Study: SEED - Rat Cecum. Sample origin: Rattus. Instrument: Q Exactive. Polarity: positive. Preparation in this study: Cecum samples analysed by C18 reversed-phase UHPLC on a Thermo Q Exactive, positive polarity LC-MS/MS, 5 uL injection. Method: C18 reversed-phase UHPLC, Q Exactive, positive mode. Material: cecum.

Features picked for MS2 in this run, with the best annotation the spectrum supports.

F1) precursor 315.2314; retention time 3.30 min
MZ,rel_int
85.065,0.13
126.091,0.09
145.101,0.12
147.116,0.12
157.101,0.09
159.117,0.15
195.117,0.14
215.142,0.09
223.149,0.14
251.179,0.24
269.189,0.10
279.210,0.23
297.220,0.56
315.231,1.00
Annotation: Ion formula C21H31O2+; adduct and structure open. Class: Steroids and steroid derivatives. Estimated probability 1.00.
Peak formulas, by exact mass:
85.065 C5H9O+
145.101 C11H13+
147.116 C11H15+
157.101 C12H13+
159.117 C12H15+
215.142 C15H19O+
251.179 C19H23+
269.189 C19H25O+
279.210 C21H27+
297.220 C21H29O+
315.231 C21H31O2+ precursor
Ranked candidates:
7-Dehydropregnenolone, CC(=O)C1CCC2C3=CC=C4CC(O)CCC4(C)C3CCC12C as [M+H]+ (0.23)
Alfaxalone, CC(=O)C1CCC2C3CCC4CC(O)CCC4(C)C3C(=O)CC12C as [M+H-H2O]+ (0.14)
7alpha-hydroxypregnenolone, CC(=O)C1CCC2C3C(O)C=C4CC(O)CCC4(C)C3CCC12C as [M+H-H2O]+ (0.03)
something else (0.60)

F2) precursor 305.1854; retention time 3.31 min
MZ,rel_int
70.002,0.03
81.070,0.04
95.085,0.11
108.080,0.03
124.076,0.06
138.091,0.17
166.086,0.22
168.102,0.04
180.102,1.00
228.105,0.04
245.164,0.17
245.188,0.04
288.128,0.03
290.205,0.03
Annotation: Ion formula C17H25N2O3+; adduct and structure open. Estimated probability 0.98.
Peak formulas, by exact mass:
95.085 C7H11+
124.076 C7H10NO+
138.091 C8H12NO+
166.086 C9H12NO2+
168.102 C9H14NO2+
180.102 C10H14NO2+
245.164 C15H21N2O+

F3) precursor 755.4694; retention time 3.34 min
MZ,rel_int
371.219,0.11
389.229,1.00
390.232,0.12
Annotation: Ion formula C42H68NaO10+; adduct and structure open. Estimated probability 0.95.
Peak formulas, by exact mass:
371.219 C21H32NaO4+
389.229 C21H34NaO5+

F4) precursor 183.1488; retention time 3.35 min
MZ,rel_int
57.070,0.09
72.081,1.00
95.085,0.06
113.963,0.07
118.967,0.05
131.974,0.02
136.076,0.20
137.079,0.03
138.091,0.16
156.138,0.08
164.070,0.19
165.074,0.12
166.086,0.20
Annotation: Ion formula C10H19N2O+; adduct and structure open. Estimated probability 0.98.
Peak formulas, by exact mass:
57.070 C4H9+
72.081 C4H10N+
95.085 C7H11+
138.091 C8H12NO+
156.138 C9H18NO+

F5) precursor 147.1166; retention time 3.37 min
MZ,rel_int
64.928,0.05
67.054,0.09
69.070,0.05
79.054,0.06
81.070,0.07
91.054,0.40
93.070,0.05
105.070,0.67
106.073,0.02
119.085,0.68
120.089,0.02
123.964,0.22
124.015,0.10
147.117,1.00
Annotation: Ion formula C11H15+; adduct and structure open. Estimated probability 1.00.
Peak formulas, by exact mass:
67.054 C5H7+
69.070 C5H9+
79.054 C6H7+
81.070 C6H9+
91.054 C7H7+
93.070 C7H9+
105.070 C8H9+
119.085 C9H11+
147.117 C11H15+ precursor

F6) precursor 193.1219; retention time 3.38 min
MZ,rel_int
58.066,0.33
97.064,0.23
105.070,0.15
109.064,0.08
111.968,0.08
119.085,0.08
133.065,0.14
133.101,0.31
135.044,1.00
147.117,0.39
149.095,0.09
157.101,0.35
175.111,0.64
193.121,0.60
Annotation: Ion formula C12H17O2+; adduct and structure open. Estimated probability 1.00.
Peak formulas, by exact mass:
97.064 C6H9O+
105.070 C8H9+
109.064 C7H9O+
119.085 C9H11+
133.065 C9H9O+
133.101 C10H13+
135.044 C8H7O2+
147.117 C11H15+
149.095 C10H13O+
157.101 C12H13+
175.111 C12H15O+
193.121 C12H17O2+ precursor

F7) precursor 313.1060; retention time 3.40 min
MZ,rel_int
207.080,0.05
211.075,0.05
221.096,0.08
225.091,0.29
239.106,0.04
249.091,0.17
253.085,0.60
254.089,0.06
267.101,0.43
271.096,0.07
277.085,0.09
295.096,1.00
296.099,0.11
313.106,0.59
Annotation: Ion C18H17O5+, likely [M+H]+ of C18H16O5; structure open. Estimated probability 0.90.
Peak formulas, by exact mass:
207.080 C15H11O+
211.075 C14H11O2+
221.096 C16H13O+
225.091 C15H13O2+
239.106 C16H15O2+
249.091 C17H13O2+
253.085 C16H13O3+
267.101 C17H15O3+
271.096 C16H15O4+
277.085 C18H13O3+
295.096 C18H15O4+
313.106 C18H17O5+ precursor

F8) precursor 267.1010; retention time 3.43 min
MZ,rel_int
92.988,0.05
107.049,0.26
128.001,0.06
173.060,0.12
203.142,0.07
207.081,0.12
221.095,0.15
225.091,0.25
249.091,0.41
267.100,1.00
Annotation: Ion formula C17H15O3+; adduct and structure open. Estimated probability 1.00.
Peak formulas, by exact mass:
107.049 C7H7O+
173.060 C11H9O2+
207.081 C15H11O+
221.095 C16H13O+
225.091 C15H13O2+
249.091 C17H13O2+
267.100 C17H15O3+ precursor

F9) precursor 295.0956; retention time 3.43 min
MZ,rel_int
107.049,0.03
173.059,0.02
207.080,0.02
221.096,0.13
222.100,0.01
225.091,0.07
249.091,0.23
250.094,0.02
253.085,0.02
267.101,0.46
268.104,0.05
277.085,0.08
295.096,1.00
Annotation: Ion formula C18H15O4+; adduct and structure open. Estimated probability 1.00.
Peak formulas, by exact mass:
107.049 C7H7O+
207.080 C15H11O+
221.096 C16H13O+
225.091 C15H13O2+
249.091 C17H13O2+
253.085 C16H13O3+
267.101 C17H15O3+
277.085 C18H13O3+
295.096 C18H15O4+ precursor

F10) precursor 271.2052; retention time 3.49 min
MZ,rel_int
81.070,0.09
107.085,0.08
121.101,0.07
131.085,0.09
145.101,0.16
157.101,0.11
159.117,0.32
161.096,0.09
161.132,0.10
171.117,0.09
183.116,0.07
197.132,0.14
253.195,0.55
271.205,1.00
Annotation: Ion formula C19H27O+; adduct and structure open. Estimated probability 1.00.
Peak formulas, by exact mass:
81.070 C6H9+
107.085 C8H11+
121.101 C9H13+
131.085 C10H11+
145.101 C11H13+
157.101 C12H13+
159.117 C12H15+
161.096 C11H13O+
161.132 C12H17+
171.117 C13H15+
183.116 C14H15+
197.132 C15H17+
253.195 C19H25+
271.205 C19H27O+ precursor

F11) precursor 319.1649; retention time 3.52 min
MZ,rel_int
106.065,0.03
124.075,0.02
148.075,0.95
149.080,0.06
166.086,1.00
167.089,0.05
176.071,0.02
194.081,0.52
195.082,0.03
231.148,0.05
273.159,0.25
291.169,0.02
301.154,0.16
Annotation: Ion C17H23N2O4+, likely [M+H]+ of C17H22N2O4; structure open. Estimated probability 0.96.
Peak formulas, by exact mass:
148.075 C9H10NO+
166.086 C9H12NO2+
194.081 C10H12NO3+
231.148 C14H19N2O+
273.159 C16H21N2O2+
301.154 C17H21N2O3+

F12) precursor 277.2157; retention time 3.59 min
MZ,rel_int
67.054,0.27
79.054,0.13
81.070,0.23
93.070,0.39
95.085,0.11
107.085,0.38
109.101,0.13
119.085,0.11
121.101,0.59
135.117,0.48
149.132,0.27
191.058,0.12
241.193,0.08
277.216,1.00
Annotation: Ion formula C18H29O2+; adduct and structure open. Estimated probability 1.00.
Peak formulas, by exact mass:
67.054 C5H7+
79.054 C6H7+
81.070 C6H9+
93.070 C7H9+
95.085 C7H11+
107.085 C8H11+
109.101 C8H13+
119.085 C9H11+
121.101 C9H13+
135.117 C10H15+
149.132 C11H17+
277.216 C18H29O2+ precursor

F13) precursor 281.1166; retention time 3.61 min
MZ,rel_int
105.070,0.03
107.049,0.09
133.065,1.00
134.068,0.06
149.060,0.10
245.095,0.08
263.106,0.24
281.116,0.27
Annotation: Ion formula C18H17O3+; adduct and structure open. Estimated probability 0.98.
Peak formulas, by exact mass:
107.049 C7H7O+
133.065 C9H9O+
149.060 C9H9O2+
245.095 C18H13O+
263.106 C18H15O2+
281.116 C18H17O3+ precursor
Ranked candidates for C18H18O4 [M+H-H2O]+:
Enterolactone, O=C1OCC(Cc2cccc(O)c2)C1Cc1cccc(O)c1 (0.30)
something else (0.70)

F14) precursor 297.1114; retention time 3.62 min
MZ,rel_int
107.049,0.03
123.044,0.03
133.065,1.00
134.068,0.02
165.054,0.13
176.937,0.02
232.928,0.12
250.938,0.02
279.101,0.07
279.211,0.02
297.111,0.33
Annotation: Ion formula C18H17O4+; adduct and structure open. Estimated probability 1.00.
Peak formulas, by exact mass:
133.065 C9H9O+
165.054 C9H9O3+
279.101 C18H15O3+
297.111 C18H17O4+ precursor

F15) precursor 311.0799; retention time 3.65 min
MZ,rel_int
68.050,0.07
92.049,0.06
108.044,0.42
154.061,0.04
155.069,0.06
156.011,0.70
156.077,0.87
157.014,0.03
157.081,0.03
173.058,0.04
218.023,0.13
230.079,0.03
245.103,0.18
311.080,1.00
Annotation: [M+H]+, C12H14N4O4S, COc1cc(NS(=O)(=O)c2ccc(N)cc2)nc(OC)n1, Sulfadimethoxine [level 2] Ambiguous: Sulfadoxine (COc1ncnc(NS(=O)(=O)c2ccc(N)cc2)c1OC) fits too.
Peak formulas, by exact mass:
92.049 C6H6N+
108.044 C6H6NO+
154.061 C6H8N3O2+
156.011 C6H6NO2S+
156.077 C6H10N3O2+
218.023 C6H8N3O4S+
245.103 C12H13N4O2+
311.080 C12H15N4O4S+ precursor

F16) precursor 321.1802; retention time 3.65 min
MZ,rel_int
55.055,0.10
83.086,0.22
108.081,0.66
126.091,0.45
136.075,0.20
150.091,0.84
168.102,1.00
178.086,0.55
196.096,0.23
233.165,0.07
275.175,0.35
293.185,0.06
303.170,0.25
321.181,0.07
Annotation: Ion C17H25N2O4+, likely [M+H]+ of C17H24N2O4; structure open. Estimated probability 0.92.
Peak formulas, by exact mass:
55.055 C4H7+
83.086 C6H11+
108.081 C7H10N+
126.091 C7H12NO+
136.075 C8H10NO+
150.091 C9H12NO+
168.102 C9H14NO2+
178.086 C10H12NO2+
196.096 C10H14NO3+
233.165 C14H21N2O+
275.175 C16H23N2O2+
293.185 C16H25N2O3+
303.170 C17H23N2O3+
321.181 C17H25N2O4+ precursor

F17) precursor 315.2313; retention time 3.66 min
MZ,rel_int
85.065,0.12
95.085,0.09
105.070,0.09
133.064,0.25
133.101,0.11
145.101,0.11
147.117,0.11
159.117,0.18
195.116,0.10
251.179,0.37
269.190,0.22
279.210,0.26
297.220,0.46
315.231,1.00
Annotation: Ion formula C21H31O2+; adduct and structure open. Class: Steroids and steroid derivatives. Estimated probability 1.00.
Peak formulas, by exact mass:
85.065 C5H9O+
95.085 C7H11+
105.070 C8H9+
133.064 C9H9O+
133.101 C10H13+
145.101 C11H13+
147.117 C11H15+
159.117 C12H15+
251.179 C19H23+
269.190 C19H25O+
279.210 C21H27+
297.220 C21H29O+
315.231 C21H31O2+ precursor

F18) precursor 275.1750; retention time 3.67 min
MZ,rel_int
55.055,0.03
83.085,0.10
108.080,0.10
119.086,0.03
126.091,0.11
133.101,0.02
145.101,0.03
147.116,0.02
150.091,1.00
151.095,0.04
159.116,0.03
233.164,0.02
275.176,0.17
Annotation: Best ion formula, uncertain: C16H23N2O2+. Estimated probability 0.73.
Peak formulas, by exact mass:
83.085 C6H11+
108.080 C7H10N+
126.091 C7H12NO+
150.091 C9H12NO+
275.176 C16H23N2O2+ precursor

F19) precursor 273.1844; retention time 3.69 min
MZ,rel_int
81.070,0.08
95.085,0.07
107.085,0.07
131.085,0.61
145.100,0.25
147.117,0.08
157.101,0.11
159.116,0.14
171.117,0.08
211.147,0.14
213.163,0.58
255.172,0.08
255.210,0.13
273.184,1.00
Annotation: Ion formula C18H25O2+; adduct and structure open. Estimated probability 1.00.
Peak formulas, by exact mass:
81.070 C6H9+
95.085 C7H11+
107.085 C8H11+
131.085 C10H11+
145.100 C11H13+
147.117 C11H15+
157.101 C12H13+
159.116 C12H15+
171.117 C13H15+
211.147 C16H19+
213.163 C16H21+
273.184 C18H25O2+ precursor

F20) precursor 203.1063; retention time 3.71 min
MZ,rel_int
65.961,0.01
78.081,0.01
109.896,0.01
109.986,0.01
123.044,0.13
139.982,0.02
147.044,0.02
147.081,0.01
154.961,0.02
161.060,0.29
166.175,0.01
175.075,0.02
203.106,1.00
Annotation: Ion formula C13H15O2+; adduct and structure open. Estimated probability 0.99.
Peak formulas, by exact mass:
123.044 C7H7O2+
147.044 C9H7O2+
161.060 C10H9O2+
175.075 C11H11O2+
203.106 C13H15O2+ precursor
Ranked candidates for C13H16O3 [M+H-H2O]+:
spiro[3,4-dihydrochromene-2,1'-cyclopentane]-4,7-diol, Oc1ccc2c(c1)OC1(CCCC1)CC2O (0.10)
something else (0.90)

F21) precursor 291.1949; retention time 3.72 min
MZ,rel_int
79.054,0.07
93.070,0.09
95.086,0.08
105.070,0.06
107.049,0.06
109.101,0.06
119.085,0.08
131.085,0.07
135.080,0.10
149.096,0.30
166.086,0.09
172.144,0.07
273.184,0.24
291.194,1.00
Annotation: Ion formula C18H27O3+; adduct and structure open. Estimated probability 1.00.
Peak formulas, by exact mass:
79.054 C6H7+
93.070 C7H9+
95.086 C7H11+
105.070 C8H9+
107.049 C7H7O+
109.101 C8H13+
119.085 C9H11+
131.085 C10H11+
135.080 C9H11O+
149.096 C10H13O+
273.184 C18H25O2+
291.194 C18H27O3+ precursor

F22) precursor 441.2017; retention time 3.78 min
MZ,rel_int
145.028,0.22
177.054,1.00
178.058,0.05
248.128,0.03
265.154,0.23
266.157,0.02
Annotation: [M+H]+, C24H28N2O6, COc1cc(C=CC(=O)NCCCCNC(=O)C=Cc2ccc(O)c(OC)c2)ccc1O, Diferuloyl putrescine [level 2].
Peak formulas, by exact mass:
145.028 C9H5O2+
177.054 C10H9O3+ feruloyl acylium
248.128 C14H18NO3+ from *CCCCNC(=O)C=Cc1ccc(O)c(OC)c1
265.154 C14H21N2O3+ from *NCCCCNC(=O)C=Cc1ccc(O)c(OC)c1

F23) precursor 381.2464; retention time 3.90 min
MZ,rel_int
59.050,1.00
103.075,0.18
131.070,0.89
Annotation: Ion C18H37O8+, likely [M+H]+ of C18H36O8; structure open. Class: Organooxygen compounds. Estimated probability 0.96.
Peak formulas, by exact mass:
59.050 C3H7O+
103.075 C5H11O2+
131.070 C6H11O3+
Ranked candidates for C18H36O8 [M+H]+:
CC(O)COC(C)COC(C)COC(C)COC(C)COC(C)C(=O)O (in silico) (0.18)
CC(O)COC(C)COC(C)COC(C)C(=O)OC(C)COC(C)CO (0.05)
CC(O)COC(C)COC(C)COC(C)COC(C)COCCC(=O)O (0.03)
something else (0.74)

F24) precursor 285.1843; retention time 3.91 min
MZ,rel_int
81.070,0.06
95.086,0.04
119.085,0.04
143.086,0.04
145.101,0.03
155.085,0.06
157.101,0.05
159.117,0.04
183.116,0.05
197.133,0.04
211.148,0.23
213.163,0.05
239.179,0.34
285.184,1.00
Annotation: Ion formula C19H25O2+; adduct and structure open. Estimated probability 1.00.
Peak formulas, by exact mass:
81.070 C6H9+
95.086 C7H11+
119.085 C9H11+
143.086 C11H11+
145.101 C11H13+
155.085 C12H11+
157.101 C12H13+
159.117 C12H15+
183.116 C14H15+
197.133 C15H17+
211.148 C16H19+
213.163 C16H21+
239.179 C18H23+
285.184 C19H25O2+ precursor

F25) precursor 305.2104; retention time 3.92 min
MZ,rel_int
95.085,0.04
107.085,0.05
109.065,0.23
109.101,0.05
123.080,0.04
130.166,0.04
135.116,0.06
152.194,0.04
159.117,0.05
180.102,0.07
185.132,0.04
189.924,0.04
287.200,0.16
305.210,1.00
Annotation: Ion formula C19H29O3+; adduct and structure open. Estimated probability 0.94.
Peak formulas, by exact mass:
95.085 C7H11+
107.085 C8H11+
109.065 C7H9O+
109.101 C8H13+
123.080 C8H11O+
135.116 C10H15+
159.117 C12H15+
185.132 C14H17+
287.200 C19H27O2+
305.210 C19H29O3+ precursor

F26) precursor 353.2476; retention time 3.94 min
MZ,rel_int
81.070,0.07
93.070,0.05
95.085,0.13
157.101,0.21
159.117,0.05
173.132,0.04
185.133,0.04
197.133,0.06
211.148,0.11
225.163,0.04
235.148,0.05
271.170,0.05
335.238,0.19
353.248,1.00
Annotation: Ion formula C24H33O2+; adduct and structure open. Estimated probability 0.96.
Peak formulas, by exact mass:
81.070 C6H9+
93.070 C7H9+
95.085 C7H11+
157.101 C12H13+
159.117 C12H15+
173.132 C13H17+
185.133 C14H17+
197.133 C15H17+
211.148 C16H19+
225.163 C17H21+
235.148 C18H19+
271.170 C18H23O2+
353.248 C24H33O2+ precursor

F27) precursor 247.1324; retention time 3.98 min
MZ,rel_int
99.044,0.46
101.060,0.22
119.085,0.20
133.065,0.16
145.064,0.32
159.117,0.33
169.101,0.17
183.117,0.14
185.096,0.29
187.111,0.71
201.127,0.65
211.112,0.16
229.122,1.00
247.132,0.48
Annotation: Ion formula C15H19O3+; adduct and structure open. Estimated probability 1.00.
Peak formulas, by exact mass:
99.044 C5H7O2+
101.060 C5H9O2+
119.085 C9H11+
133.065 C9H9O+
145.064 C10H9O+
159.117 C12H15+
169.101 C13H13+
183.117 C14H15+
185.096 C13H13O+
187.111 C13H15O+
201.127 C14H17O+
211.112 C15H15O+
229.122 C15H17O2+
247.132 C15H19O3+ precursor

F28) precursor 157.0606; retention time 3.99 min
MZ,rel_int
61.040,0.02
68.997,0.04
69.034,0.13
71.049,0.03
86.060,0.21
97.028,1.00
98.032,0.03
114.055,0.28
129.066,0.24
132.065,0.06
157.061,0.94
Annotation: Ion formula C6H9N2O3+; adduct and structure open. Class: Diazines. May be an in-source fragment. Estimated probability 1.00.
Peak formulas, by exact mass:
68.997 C3HO2+
69.034 C4H5O+
86.060 C4H8NO+
97.028 C5H5O2+
114.055 C5H8NO2+
129.066 C5H9N2O2+
157.061 C6H9N2O3+ precursor

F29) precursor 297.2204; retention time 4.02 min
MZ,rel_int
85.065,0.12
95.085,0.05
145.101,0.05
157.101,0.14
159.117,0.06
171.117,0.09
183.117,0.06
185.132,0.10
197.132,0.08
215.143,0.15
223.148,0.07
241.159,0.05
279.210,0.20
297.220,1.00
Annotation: Ion formula C21H29O+; adduct and structure open. Estimated probability 0.96.
Peak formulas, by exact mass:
85.065 C5H9O+
95.085 C7H11+
145.101 C11H13+
157.101 C12H13+
159.117 C12H15+
171.117 C13H15+
183.117 C14H15+
185.132 C14H17+
197.132 C15H17+
215.143 C15H19O+
223.148 C17H19+
241.159 C17H21O+
279.210 C21H27+
297.220 C21H29O+ precursor

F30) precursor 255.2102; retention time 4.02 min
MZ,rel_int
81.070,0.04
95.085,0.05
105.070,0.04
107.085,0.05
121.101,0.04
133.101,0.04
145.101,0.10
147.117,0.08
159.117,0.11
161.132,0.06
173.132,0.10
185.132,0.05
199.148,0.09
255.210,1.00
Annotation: Ion formula C19H27+; adduct and structure open. Estimated probability 1.00.
Peak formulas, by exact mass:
81.070 C6H9+
95.085 C7H11+
105.070 C8H9+
107.085 C8H11+
121.101 C9H13+
133.101 C10H13+
145.101 C11H13+
147.117 C11H15+
159.117 C12H15+
161.132 C12H17+
173.132 C13H17+
185.132 C14H17+
199.148 C15H19+
255.210 C19H27+ precursor
